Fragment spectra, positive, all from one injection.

{"spectrum_id": "S1", "precursor_mz": 284.2212, "z": "1+", "msms": [[57.0702,6,"C4H9+"],[61.9452,5],[62.0604,100,"C2H8NO+"],[74.0495,5],[74.9886,5],[75.9986,6],[77.0224,5,"C2H5O3+"],[85.1013,12,"C6H13+"],[113.0958,17,"C7H13O+"],[117.0991,5],[124.1051,5],[127.1106,5,"C8H15O+"],[130.0670,5],[135.1066,5],[163.0443,5],[172.1327,7,"C9H18NO2+"],[175.2099,5],[195.1745,5,"C13H23O+ loss of C3H7NO2"],[199.0243,6],[266.2108,27,"C16H28NO2+ loss of H2O"],[284.2213,30,"C16H30NO3+ precursor"]]}
Result: C16H30NO3+; most likely C16H29NO3 as [M+H]+. No structure assigned. (p = 0.95). RT = 11.7 min.
Structure candidates for C16H31NO4 [M+H-H2O]+, most likely first: O=C(O)CCCCCCCCCCCCC(=O)NCCO (in silico), p=19% | none of these, p=81%

{"spectrum_id": "S2", "precursor_mz": 274.2156, "z": "1+", "msms": [[55.0547,3,"C4H7+"],[67.0546,10,"C5H7+"],[69.0701,3,"C5H9+"],[72.0447,1,"C3H6NO+"],[79.0544,7,"C6H7+"],[81.0700,8,"C6H9+"],[85.0522,2],[86.0601,4,"C4H8NO+"],[91.0543,7,"C7H7+"],[93.0698,9,"C7H9+"],[95.0854,6,"C7H11+"],[98.0599,16,"C5H8NO+"],[105.0696,5,"C8H9+"],[107.0853,6,"C8H11+"],[109.1009,2,"C8H13+"],[112.0754,2,"C6H10NO+"],[119.0852,6,"C9H11+"],[121.1009,3,"C9H13+"],[124.0754,2,"C7H10NO+"],[125.0831,2],[133.1008,5,"C10H13+"],[138.0911,3,"C8H12NO+"],[147.1166,3,"C11H15+"],[152.1065,3,"C9H14NO+"],[166.1224,2,"C10H16NO+"],[189.1632,2,"C14H21+ loss of C4H7NO"],[223.0099,3],[274.2156,100,"C18H28NO+ precursor"]]}
Result: Composition C18H28NO+; not identified further. (p = 0.91). RT = 11.7 min

{"spectrum_id": "S3", "precursor_mz": 228.2315, "z": "1+", "msms": [[55.0547,4,"C4H7+"],[57.0703,3,"C4H9+"],[67.0545,6,"C5H7+"],[69.0702,6,"C5H9+"],[75.9940,2],[81.0699,9,"C6H9+"],[83.0857,9,"C6H11+"],[85.8907,2],[88.0756,3,"C4H10NO+"],[93.0698,2,"C7H9+"],[95.0854,21,"C7H11+"],[97.1010,6,"C7H13+"],[109.1009,12,"C8H13+"],[111.0800,3,"C7H11O+"],[119.0852,3],[133.1009,4],[135.1025,2],[137.0954,2],[147.9041,2],[149.1322,3],[151.1467,2],[175.1474,11],[179.0324,2],[179.0825,2],[179.0915,3],[179.8711,2],[193.1581,3],[228.2316,100,"C14H30NO+ precursor"]]}
Result: C14H30NO+; most likely C14H29NO as [M+H]+. No structure assigned. (p = 0.93). RT = 11.8 min.
Structure candidates for C14H29NO [M+H]+, most likely first: 2-aminotetradec-3-en-1-ol, CCCCCCCCCCC=CC(N)CO, p=27% | none of these, p=73%

{"spectrum_id": "S4", "precursor_mz": 342.2631, "z": "1+", "msms": [[62.0605,100,"C2H8NO+"],[85.8786,7],[85.8814,5],[85.8897,6],[85.8960,5],[95.0854,12,"C7H11+"],[107.0852,7,"C8H11+"],[109.1007,6,"C8H13+"],[124.1461,6],[155.0908,7],[169.1800,5],[179.0610,8],[179.0760,6],[179.0846,9],[230.9738,7],[304.0486,8],[306.2421,32,"C19H32NO2+ loss of 2 H2O"],[324.2520,51,"C19H34NO3+ loss of H2O"],[342.2626,21,"C19H36NO4+ precursor"]]}
Result: Composition C19H36NO4+; not identified further. (p = 0.97). RT = 11.8 min

{"spectrum_id": "S5", "precursor_mz": 308.2212, "z": "1+", "msms": [[67.0545,1],[77.0536,1],[77.0557,1],[81.0700,3,"C6H9+"],[84.0810,4,"C5H10N+"],[96.0807,2,"C6H10N+"],[109.0645,8,"C7H9O+"],[123.1165,2,"C9H15+"],[124.1139,1],[125.0956,1],[126.0911,6,"C7H12NO+"],[135.1015,1],[150.0909,1],[152.0702,21,"C8H10NO2+"],[155.0916,1],[168.1015,13,"C9H14NO2+"],[183.1378,2,"C11H19O2+"],[186.7745,1],[195.8324,1],[224.0331,1],[237.1469,1],[261.1843,5,"C17H25O2+ loss of CH5NO"],[263.1996,2,"C17H27O2+ loss of CH3NO"],[265.1776,1],[265.2158,3,"C17H29O2+ loss of HNCO"],[290.2105,38,"C18H28NO2+ loss of H2O"],[291.1948,1],[308.2210,100,"C18H30NO3+ precursor"]]}
Result: Composition C18H30NO3+; not identified further. (p = 1.00). RT = 11.9 min

{"spectrum_id": "S6", "precursor_mz": 228.1951, "z": "1+", "msms": [[55.0547,25,"C4H7+"],[67.0546,40,"C5H7+"],[69.0702,27,"C5H9+"],[71.0495,9,"C4H7O+"],[81.0700,50,"C6H9+"],[83.0856,55,"C6H11+"],[85.0648,6,"C5H9O+"],[93.0699,11,"C7H9+"],[95.0855,100,"C7H11+"],[97.0647,11,"C6H9O+"],[97.1011,33,"C7H13+"],[107.0852,7,"C8H11+"],[109.1009,68,"C8H13+"],[111.0801,10,"C7H11O+"],[111.1166,7,"C8H15+"],[119.0852,14,"C9H11+"],[121.1008,5,"C9H13+"],[123.1165,10,"C9H15+"],[133.1007,19,"C10H13+ loss of C3H13NO2"],[135.1163,6,"C10H15+ loss of C3H11NO2"],[137.0958,8],[147.1164,10,"C11H15+ loss of C2H11NO2"],[149.1320,5,"C11H17+ loss of C2H9NO2"],[151.1476,10,"C11H19+ loss of C2H7NO2"],[175.1477,47,"C13H19+ loss of 2 H2O + NH3"],[193.1582,16,"C13H21O+ loss of H2O + NH3"],[211.1685,6,"C13H23O2+ loss of NH3"],[228.1952,7,"C13H26NO2+ precursor"]]}
Result: Composition C13H26NO2+; not identified further. (p = 1.00). RT = 11.9 min

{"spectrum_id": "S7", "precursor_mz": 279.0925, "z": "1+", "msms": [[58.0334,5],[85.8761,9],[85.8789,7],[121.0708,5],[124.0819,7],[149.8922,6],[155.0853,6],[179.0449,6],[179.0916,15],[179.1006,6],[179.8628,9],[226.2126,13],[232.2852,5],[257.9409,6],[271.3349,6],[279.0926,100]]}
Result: Not annotated. RT = 11.9 min

{"spectrum_id": "S8", "precursor_mz": 289.0962, "z": "1+", "msms": [[85.8792,5],[169.1750,4],[174.0067,4],[179.0860,6,"C14H11+"],[185.0703,88,"C11H9N2O+"],[213.0652,56,"C12H9N2O2+ loss of C6H4"],[225.0645,7,"C13H9N2O2+ loss of C5H4"],[248.8673,4],[289.0962,100,"C18H13N2O2+ precursor"]]}
Result: Composition C18H13N2O2+; not identified further. (p = 0.90). RT = 11.9 min.
Structure candidates for C18H12N2O2 [M+H]+, most likely first: phenyl 9H-pyrido[3,4-b]indole-3-carboxylate, O=C(Oc1ccccc1)c1cc2c(cn1)[nH]c1ccccc12, p=24% | Eudistomin y1, O=C(c1ccc(O)cc1)c1nccc2c1[nH]c1ccccc12, p=6% | none of these, p=70%

{"spectrum_id": "S9", "precursor_mz": 294.2420, "z": "1+", "msms": [[67.0545,8,"C5H7+"],[69.0702,3,"C5H9+"],[75.9922,4],[79.0544,3,"C6H7+"],[81.0701,4,"C6H9+"],[85.8812,3],[85.8842,4],[85.8892,3],[85.8944,3],[86.0601,62,"C4H8NO+"],[93.0698,5,"C7H9+"],[93.1158,3],[95.0856,3,"C7H11+"],[98.0601,5,"C5H8NO+"],[102.9424,3],[109.1008,4,"C8H13+"],[117.9625,4],[121.1010,8,"C9H13+"],[135.1161,3,"C10H15+"],[179.0536,4],[179.0767,5],[179.1158,4],[223.8393,11],[276.2317,29,"C18H30NO+ loss of H2O"],[285.1139,3],[294.2420,100,"C18H32NO2+ precursor"]]}
Result: Composition C18H32NO2+; not identified further. (p = 1.00). RT = 12.0 min

{"spectrum_id": "S10", "precursor_mz": 334.2367, "z": "1+", "msms": [[62.0604,100,"C2H8NO+"],[67.0547,7,"C5H7+"],[79.0545,8,"C6H7+"],[81.0701,9,"C6H9+"],[91.0542,11,"C7H7+"],[93.0698,14,"C7H9+"],[107.0853,8,"C8H11+"],[117.0694,7,"C9H9+"],[119.0853,8,"C9H11+"],[124.0089,5],[124.0586,6],[129.0692,10,"C10H9+"],[131.0852,18,"C10H11+"],[133.1007,12,"C10H13+"],[135.1167,6,"C10H15+"],[145.1011,11,"C11H13+"],[155.0852,9,"C12H11+"],[155.0923,7],[159.1164,9,"C12H15+"],[171.1162,7,"C13H15+"],[185.1317,7,"C14H17+"],[202.0601,6],[272.0593,8],[334.2359,17,"C20H32NO3+ precursor"]]}
Result: Composition C20H32NO3+; not identified further. (p = 0.99). RT = 12.0 min

{"spectrum_id": "S11", "precursor_mz": 242.1743, "z": "1+", "msms": [[57.0705,3],[58.0656,10,"C3H8N+"],[67.0547,2],[68.9289,2],[69.0702,3],[74.0239,18,"C2H4NO2+"],[84.0809,7,"C5H10N+"],[85.1014,6,"C6H13+"],[85.8768,2],[85.8798,2],[85.8880,3],[90.8621,2],[95.0855,100,"C7H11+"],[101.0829,2],[113.0593,6,"C6H9O2+"],[113.0958,13,"C7H13O+"],[124.0616,2],[130.0859,68,"C6H12NO2+"],[135.1003,2],[155.9296,2],[170.1535,5,"C10H20NO+ loss of C3H4O2"],[179.0348,2],[179.0630,2],[179.0879,2],[179.0970,2],[223.7535,7],[224.1646,3],[242.1740,4,"C13H24NO3+ precursor"]]}
Result: C13H24NO3+; most likely C13H23NO3 as [M+H]+. No structure assigned. Likely class: Carboxylic acids and derivatives. (p = 0.86). RT = 12.0 min

{"spectrum_id": "S12", "precursor_mz": 213.1226, "z": "1+", "msms": [[55.0547,1,"C4H7+"],[68.0498,55,"C4H6N+"],[70.0654,10,"C4H8N+"],[72.0811,34,"C4H10N+"],[100.0756,6,"C5H10NO+"],[110.0961,1],[114.0545,1],[118.0859,4,"C5H12NO2+ loss of C5H5NO"],[139.1226,22,"C8H15N2+ loss of C2H2O3"],[167.1174,100,"C9H15N2O+ loss of CH2O2"],[195.1125,2,"C10H15N2O2+ loss of H2O"],[213.1227,11,"C10H17N2O3+ precursor"]]}
Result: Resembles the [M+H]+ spectrum of Pyroglutamylvaline (CC(C)C(NC(=O)C1CCC(=O)N1)C(=O)O, m/z 229.1183); the precursor differs by -O. Ion C10H17N2O3+, neutral C10H16N2O3. Reads as one oxygen fewer (a deoxy form). The formula is firmer than the structure. RT = 12.0 min

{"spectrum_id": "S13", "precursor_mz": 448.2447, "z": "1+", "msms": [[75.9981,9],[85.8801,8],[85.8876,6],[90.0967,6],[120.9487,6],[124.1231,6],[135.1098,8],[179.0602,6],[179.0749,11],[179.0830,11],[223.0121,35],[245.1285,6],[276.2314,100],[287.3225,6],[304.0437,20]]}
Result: Not annotated. RT = 12.1 min

{"spectrum_id": "S14", "precursor_mz": 372.2733, "z": "1+", "msms": [[60.0812,17,"C3H10N+"],[65.9032,3],[66.0928,3],[75.9985,3],[81.0700,6,"C6H9+"],[85.0285,77,"C4H5O2+"],[85.8760,5],[85.8788,5],[95.0856,8,"C7H11+"],[125.0512,4],[135.1084,4],[145.0494,6,"C6H9O4+"],[163.1118,5,"C11H15O+"],[171.0194,3],[179.0896,5],[179.0980,4],[179.8828,4],[193.0861,5,"C11H13O3+"],[223.1106,17],[304.0330,4],[304.0501,11],[366.2361,4],[372.2734,100,"C20H38NO5+ precursor"]]}
Result: acylcarnitine; CAR 13:1;O; C20H37NO5; [M+H]+. RT = 12.1 min

{"spectrum_id": "S15", "precursor_mz": 288.2314, "z": "1+", "msms": [[64.0775,5],[67.0546,10,"C5H7+"],[69.0703,5,"C5H9+"],[75.9403,5],[75.9974,7],[98.0599,14,"C5H8NO+"],[266.0035,5],[288.2318,100,"C19H30NO+ precursor"]]}
Result: Composition C19H30NO+; not identified further. (p = 0.92). RT = 12.1 min.
Structure candidates for C19H29NO [M+H]+, most likely first: CC1CC2C3CCCC3(C)CCC2C2(C)C=CC(=O)NC12, p=32% | CCC12CCCC1C1CCC3NC(=O)C=CC3(C)C1CC2, p=12% | none of these, p=56%

{"spectrum_id": "S16", "precursor_mz": 219.1374, "z": "1+", "msms": [[60.0146,4],[61.0851,5],[117.1108,4],[155.0922,5],[163.0746,20,"C10H11O2+ loss of C4H8"],[164.0829,26,"C10H12O2+•"],[177.0905,100,"C11H13O2+ loss of C3H6"],[191.1056,7,"C12H15O2+ loss of C2H4"],[219.1378,53,"C14H19O2+ precursor"]]}
Result: Composition C14H19O2+; not identified further. (p = 0.99). RT = 12.2 min.
Structure candidates for C14H18O2 [M+H]+, most likely first: 2,2,7,7-tetramethyl-3,6-dihydrofuro[3,2-g][1]benzofuran, CC1(C)Cc2ccc3c(c2O1)OC(C)(C)C3, p=24% | 2,2-dimethyl-7-(2-methylprop-2-enoxy)-3H-1-benzofuran, C=C(C)COc1cccc2c1OC(C)(C)C2, p=17% | none of these, p=59%

{"spectrum_id": "S17", "precursor_mz": 274.1067, "z": "1+", "msms": [[55.0548,2],[59.9631,2],[67.0547,2],[80.0108,2],[83.0493,11,"C5H7O+"],[85.0649,4],[90.0371,4],[105.0698,2],[113.0595,3],[118.0650,3],[132.9946,2],[144.0441,100,"C9H6NO+"],[162.0544,11,"C9H8NO2+"],[179.0787,3],[187.1507,5],[225.8290,4],[225.8396,3],[228.1774,6],[274.1065,5,"C15H16NO4+ precursor"]]}
Result: Composition C15H16NO4+; not identified further. Likely class: Indoles and derivatives. (p = 1.00). RT = 12.2 min

{"spectrum_id": "S18", "precursor_mz": 162.0545, "z": "1+", "msms": [[61.9104,2],[75.9958,3],[85.8798,3],[85.8827,3],[91.0542,3,"C7H7+ loss of C2HNO2"],[100.0755,12],[116.0495,4,"C8H6N+ loss of CH2O2"],[118.0648,100,"C8H8N+ loss of CO2"],[134.0600,3,"C8H8NO+ loss of CO"],[144.0440,15,"C9H6NO+ loss of H2O"],[162.0545,47,"C9H8NO2+ precursor"]]}
Result: [M+H]+ of Indole-3-carboxylic acid (C9H7NO2); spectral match. O=C(O)c1c[nH]c2ccccc12. Belongs to Organoheterocyclic compounds / Indoles and derivatives. RT = 12.2 min

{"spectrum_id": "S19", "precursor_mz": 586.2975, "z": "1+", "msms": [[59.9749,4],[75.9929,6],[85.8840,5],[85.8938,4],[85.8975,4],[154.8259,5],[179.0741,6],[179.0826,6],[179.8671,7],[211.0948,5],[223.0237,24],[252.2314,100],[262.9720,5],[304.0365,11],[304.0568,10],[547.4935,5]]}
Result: No annotation. RT = 12.2 min

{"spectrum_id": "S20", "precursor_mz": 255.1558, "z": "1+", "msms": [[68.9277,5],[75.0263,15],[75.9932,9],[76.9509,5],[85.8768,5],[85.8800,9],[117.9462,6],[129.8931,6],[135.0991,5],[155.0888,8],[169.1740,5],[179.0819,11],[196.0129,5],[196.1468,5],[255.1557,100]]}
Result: Not annotated. RT = 12.2 min

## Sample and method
Run details: run type: pooled QC; method: positive ionization, MS/MS, C18 HPLC-HRMS
Study: Comparative metabolomics with Metaboseek reveals functions of peroxisomal alpha-oxidation in C. elegans
Tags: metabolomics, C. elegans, alpha-oxidation, beta-oxidation, peroxisome, comparative
MassIVE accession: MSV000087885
